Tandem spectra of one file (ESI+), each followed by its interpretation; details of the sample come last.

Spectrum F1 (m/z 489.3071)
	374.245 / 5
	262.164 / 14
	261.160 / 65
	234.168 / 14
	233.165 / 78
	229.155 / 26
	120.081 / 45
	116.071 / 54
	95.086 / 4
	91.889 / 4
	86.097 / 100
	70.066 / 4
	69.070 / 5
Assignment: Likely formula C26H40N4O5 ([M+H]+, ion C26H41N4O5+). Class: Polypeptides. (p = 0.98). It comes off at 3.4 min.
Possible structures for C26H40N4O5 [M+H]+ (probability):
0.09 CCC(C)C(N)C(=O)NC(Cc1ccccc1)C(=O)NC(C(=O)N1CCCC1C(=O)O)C(C)CC (in silico)
0.03 CCC(C)C(N)C(=O)NC(Cc1ccccc1)C(=O)NC(CC(C)C)C(=O)N1CCCC1C(=O)O (in silico)
0.03 CCC(C)C(NC(=O)C(Cc1ccccc1)NC(=O)C(N)CC(C)C)C(=O)N1CCCC1C(=O)O (in silico)
0.85 something else
Peaks:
69.070 C5H9+
86.097 C5H12N+
95.086 C7H11+
116.071 C5H10NO2+
120.081 C8H10N+
229.155 C11H21N2O3+
233.165 C14H21N2O+
261.160 C15H21N2O2+
374.245 C21H32N3O3+

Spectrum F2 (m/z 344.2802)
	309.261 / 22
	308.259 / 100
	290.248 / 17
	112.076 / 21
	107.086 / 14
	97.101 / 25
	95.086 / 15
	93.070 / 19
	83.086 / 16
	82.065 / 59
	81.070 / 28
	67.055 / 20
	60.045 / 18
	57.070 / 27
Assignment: The ion is C19H38NO4+. (p = 0.99). It comes off at 3.4 min.
Peaks:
57.070 C4H9+
60.045 C2H6NO+
67.055 C5H7+
81.070 C6H9+
82.065 C5H8N+
83.086 C6H11+
93.070 C7H9+
95.086 C7H11+
97.101 C7H13+
107.086 C8H11+
112.076 C6H10NO+
290.248 C19H32NO+
308.259 C19H34NO2+

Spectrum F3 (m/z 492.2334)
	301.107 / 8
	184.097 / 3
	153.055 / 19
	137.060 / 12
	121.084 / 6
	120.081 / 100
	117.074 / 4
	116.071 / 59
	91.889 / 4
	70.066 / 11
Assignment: Likely formula C24H33N3O8 ([M+H]+, ion C24H34N3O8+). Class: Carboxylic acids and derivatives. (p = 0.96). It comes off at 3.4 min.
Peaks:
70.066 C4H8N+
116.071 C5H10NO2+
120.081 C8H10N+
137.060 C8H9O2+
153.055 C8H9O3+
301.107 C17H17O5+

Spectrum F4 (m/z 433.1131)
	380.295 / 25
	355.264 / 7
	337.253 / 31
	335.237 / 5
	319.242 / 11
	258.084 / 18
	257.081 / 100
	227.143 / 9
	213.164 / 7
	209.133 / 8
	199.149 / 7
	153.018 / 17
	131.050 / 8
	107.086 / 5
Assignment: The ion is C21H21O10+. (p = 0.98). It comes off at 3.6 min.
Peaks:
107.086 C8H11+
131.050 C9H7O+
153.018 C7H5O4+
209.133 C16H17+
257.081 C15H13O4+

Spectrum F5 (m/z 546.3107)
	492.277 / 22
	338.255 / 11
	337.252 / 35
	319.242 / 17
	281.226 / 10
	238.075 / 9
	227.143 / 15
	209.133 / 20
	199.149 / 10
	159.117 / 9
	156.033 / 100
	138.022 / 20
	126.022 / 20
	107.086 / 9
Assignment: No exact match. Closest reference: Taurocholic acid, CC(CCC(=O)NCCS(=O)(=O)O)C1CCC2C3C(O)CC4CC(O)CCC4(C)C3CC(O)C12C ([M+H]+ 516.2990), shifted by +30.0106 (+CH2O). (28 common, 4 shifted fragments) So [M+H]+ of C27H47NO8S. The link is tentative. It comes off at 3.6 min.
Peaks:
107.086 C8H11+
126.022 C2H8NO3S+
156.033 C3H10NO4S+
159.117 C12H15+
199.149 C15H19+
209.133 C16H17+
227.143 C16H19O+
238.075 C8H16NO5S+
319.242 C24H31+
337.252 C24H33O+
492.277 C27H42NO5S+

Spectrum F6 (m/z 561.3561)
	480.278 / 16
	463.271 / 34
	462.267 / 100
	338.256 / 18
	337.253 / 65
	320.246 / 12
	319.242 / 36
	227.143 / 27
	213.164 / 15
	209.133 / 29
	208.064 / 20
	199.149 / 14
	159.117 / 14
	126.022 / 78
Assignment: Likely formula C28H49NO7S ([M+NH4]+, ion C28H53N2O7S+). (p = 0.75). It comes off at 3.6 min.
Peaks:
126.022 C2H8NO3S+
159.117 C12H15+
199.149 C15H19+
208.064 C7H14NO4S+
213.164 C16H21+
227.143 C16H19O+
319.242 C16H35N2O2S+
337.253 C16H37N2O3S+
462.267 C26H40NO4S+
480.278 C26H42NO5S+

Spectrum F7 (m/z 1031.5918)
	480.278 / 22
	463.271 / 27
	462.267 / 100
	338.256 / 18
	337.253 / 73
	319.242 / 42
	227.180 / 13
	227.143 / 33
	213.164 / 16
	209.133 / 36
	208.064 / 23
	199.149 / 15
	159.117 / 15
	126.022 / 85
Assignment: The ion is C52H91N2O14S2+. Class: Steroids and steroid derivatives. (p = 1.00). It comes off at 3.7 min.
Possible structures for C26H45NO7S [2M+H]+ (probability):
0.30 taurohyocholic acid, CC(CCC(=O)NCCS(=O)(=O)O)C1CCC2C3C(O)C(O)C4CC(O)CCC4(C)C3CCC12C
0.70 something else
Peaks:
126.022 C2H8NO3S+
159.117 C12H15+
199.149 C15H19+
208.064 C7H14NO4S+
213.164 C16H21+
227.143 C16H19O+
227.180 C17H23+
462.267 C26H40NO4S+

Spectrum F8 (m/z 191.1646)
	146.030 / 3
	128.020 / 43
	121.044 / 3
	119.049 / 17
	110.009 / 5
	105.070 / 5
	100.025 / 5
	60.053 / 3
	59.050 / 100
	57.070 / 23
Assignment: Likely formula C10H22O3 ([M+H]+, ion C10H23O3+). Class: Organooxygen compounds. (p = 0.90). It comes off at 3.7 min.
Possible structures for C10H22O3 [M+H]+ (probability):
0.27 1-(1-butoxypropan-2-yloxy)propan-2-ol, CCCCOCC(C)OCC(C)O
0.05 2-(2-butoxypropoxy)propan-1-ol, CCCCOC(C)COC(C)CO
0.03 3-(3-butoxypropoxy)propan-1-ol, CCCCOCCCOCCCO (in silico)
0.03 1-(2-butoxypropoxy)propan-2-ol, CCCCOC(C)COCC(C)O
0.62 something else
Peaks:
57.070 C4H9+
59.050 C3H7O+

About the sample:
Organism or sample type: Mus musculus
Mass spectrometer: Q Exactive
Sample: material: feces; treatment: mono-colonized with Clostridium perfringes
Data set: Mono-Colonized GF Reporter Mice
Tags: Germ-free, Mouse
